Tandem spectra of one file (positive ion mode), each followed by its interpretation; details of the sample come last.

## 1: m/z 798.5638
60.081 9 C3H10N+
71.073 4
86.096 47 C5H12N+
98.984 4
104.107 4 C5H14NO+
125.000 34 C2H6O4P+
184.073 100 C5H15NO4P+
185.076 2
798.562 8 C44H81NO9P+ precursor
Interpretation: Lipid PC 36:4;O (C44H80NO9P, [M+H]+); chains and positions are not fixed. Energy setting: 27.5.

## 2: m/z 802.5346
67.054 53 C5H7+
69.070 13 C5H9+
71.073 24
79.054 31 C6H7+
81.070 44 C6H9+
86.096 100 C5H12N+
91.054 15 C7H7+
93.070 26 C7H9+
95.085 29 C7H11+
107.085 11 C8H11+
109.101 9 C8H13+
121.101 9 C9H13+
146.982 78 C2H5NaO4P+
619.469 75
620.475 9
743.461 70 C41H69NaO8P+ (C3H9N lost)
744.463 9
802.534 80 C44H78NNaO8P+ precursor
Interpretation: Lipid PC 36:5 (C44H78NO8P, [M+Na]+); chains and positions are not fixed. Energy setting: 27.5.

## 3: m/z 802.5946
60.081 8 C3H10N+
71.073 4
86.096 46 C5H12N+
87.100 1
98.984 4
104.107 3
125.000 32 C2H6O4P+
143.010 1
184.073 100 C5H15NO4P+
185.077 3
802.593 8 C44H85NO9P+ precursor
Interpretation: Lipid PC 36:2;O (C44H84NO9P, [M+H]+); chains and positions are not fixed. Energy setting: 27.5.

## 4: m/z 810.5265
60.081 9 C3H10N+
71.073 5
86.096 52 C5H12N+
87.100 2
98.984 5 H4O4P+
104.107 5 C5H14NO+
125.000 37 C2H6O4P+
143.010 1
184.073 100 C5H15NO4P+
185.076 4
792.517 1
810.527 10 C44H77NO10P+ precursor
Interpretation: The ion is C44H77NO10P+. Likely class: Glycerophospholipids. Energy setting: 27.5.
Ranked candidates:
- CCCCCC=CCC1C=CC(=O)C1=CC1OC1CCCC(=O)OC(COC(=O)CCCCCCCCCCCCCCC)COP(=O)(O)OCC[N+](C)(C)C as [M]+, p=0.09
- CCC=CCC=CC=CC(O)CCCCCCCC(=O)OCC(COP(=O)(O)OCC[N+](C)(C)C)OC(=O)CCCCCCCCc1oc(CCC)c(C)c1C as [M+H]+, p=0.05
- CCC=CCC=CC=CC(O)CCCCCCCC(=O)OC(COC(=O)CCCCCCCCc1oc(CCC)c(C)c1C)COP(=O)(O)OCC[N+](C)(C)C as [M+H]+, p=0.04
- CCC=CCC(O)C=CC=CCCCCCCCC(=O)OCC(COP(=O)(O)OCC[N+](C)(C)C)OC(=O)CCCCCCCCc1oc(CCC)c(C)c1C as [M+H]+, p=0.03
- not listed, p=0.79

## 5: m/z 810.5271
60.081 10 C3H10N+
71.073 5
86.096 53 C5H12N+
87.100 2
98.984 5 H4O4P+
104.107 4 C5H14NO+
125.000 36 C2H6O4P+
184.073 100 C5H15NO4P+
185.077 4
810.525 9 C44H77NO10P+ precursor
Interpretation: The ion is C44H77NO10P+. Likely class: Glycerophospholipids. Energy setting: 27.5.
Ranked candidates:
- CCCCCC=CCC1C=CC(=O)C1=CC1OC1CCCC(=O)OC(COC(=O)CCCCCCCCCCCCCCC)COP(=O)(O)OCC[N+](C)(C)C as [M]+, p=0.09
- CCC=CCC=CC=CC(O)CCCCCCCC(=O)OCC(COP(=O)(O)OCC[N+](C)(C)C)OC(=O)CCCCCCCCc1oc(CCC)c(C)c1C as [M+H]+, p=0.05
- CCC=CCC=CC=CC(O)CCCCCCCC(=O)OC(COC(=O)CCCCCCCCc1oc(CCC)c(C)c1C)COP(=O)(O)OCC[N+](C)(C)C as [M+H]+, p=0.04
- CCC=CCC(O)C=CC=CCCCCCCCC(=O)OCC(COP(=O)(O)OCC[N+](C)(C)C)OC(=O)CCCCCCCCc1oc(CCC)c(C)c1C as [M+H]+, p=0.03
- not listed, p=0.79

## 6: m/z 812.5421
60.081 8 C3H10N+
71.073 5
86.096 50 C5H12N+
98.984 4
104.107 4 C5H14NO+
125.000 36 C2H6O4P+
184.073 100 C5H15NO4P+
185.076 1
794.531 2
812.541 5 C44H79NO10P+ precursor
Interpretation: The ion is C44H79NO10P+. Energy setting: 27.5.

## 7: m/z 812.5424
60.081 9 C3H10N+
71.073 5
86.096 52 C5H12N+
87.100 1
98.984 4 H4O4P+
104.107 4
125.000 34 C2H6O4P+
184.073 100 C5H15NO4P+
185.076 2
753.466 1
812.539 8 C44H79NO10P+ precursor
Interpretation: The ion is C44H79NO10P+. Likely class: Glycerophospholipids. Energy setting: 27.5.

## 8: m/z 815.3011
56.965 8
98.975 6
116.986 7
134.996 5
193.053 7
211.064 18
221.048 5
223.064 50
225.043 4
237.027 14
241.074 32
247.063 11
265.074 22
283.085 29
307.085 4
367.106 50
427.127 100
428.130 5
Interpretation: No confident match or formula. Energy setting: 27.5.

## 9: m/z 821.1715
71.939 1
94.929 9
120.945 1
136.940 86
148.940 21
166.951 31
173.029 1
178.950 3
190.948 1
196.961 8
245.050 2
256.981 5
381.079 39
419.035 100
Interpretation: Not annotated. Energy setting: 27.5.

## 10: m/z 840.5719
67.054 26 C5H7+
69.070 10 C5H9+
71.073 25
79.054 9 C6H7+
81.070 22 C6H9+
83.085 6 C6H11+
86.096 100 C5H12N+
95.085 16 C7H11+
125.000 16
146.982 36 C2H5NaO4P+
184.073 32
656.498 18
657.505 100
658.509 6
780.473 11
781.497 87 C41H75NaO10P+ (C3H9N lost)
782.491 9 C40H74NNaO10P+ (C4H10 lost)
840.569 85 C44H84NNaO10P+ precursor
Interpretation: Formula C44H84NO10P ([M+Na]+), rings plus double bonds: 4. No structure assigned. Energy setting: 27.5.

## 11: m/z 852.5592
67.054 42 C5H7+
69.070 12 C5H9+
71.085 18 C5H11+
79.054 13 C6H7+
81.070 46 C6H9+
83.085 9 C6H11+
85.101 10 C6H13+
91.054 6 C7H7+
93.070 13 C7H9+
95.085 37 C7H11+
97.101 4 C7H13+
107.085 6 C8H11+
109.101 14 C8H13+
121.101 5 C9H13+
123.117 5 C9H15+
574.488 5
575.502 100 C37H67O4+
576.506 11
Interpretation: [M+NH4]+ of PI 34:2, C43H79O13P (rule-based lipid annotation). Energy setting: 27.5.

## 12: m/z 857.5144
67.054 29 C5H7+
69.070 7 C5H9+
71.086 9 C5H11+
79.054 7 C6H7+
81.070 28 C6H9+
83.086 4 C6H11+
85.101 5 C6H13+
91.054 5 C7H7+
93.070 7 C7H9+
95.085 19 C7H11+
107.086 3
109.101 8 C8H13+
203.052 10 C6H12NaO6+
265.009 4
283.018 100 C6H13NaO9P+
575.503 17 C37H67O4+
597.484 15
857.512 37 C43H79NaO13P+ precursor
Interpretation: Likely formula C43H79O13P ([M+Na]+, ion C43H79NaO13P+). Energy setting: 27.5.

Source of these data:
Study organism: Glycine max
MS platform: Q Exactive
Title: Reference metabolome of Glycine max, several tissues, redundant spectra removed
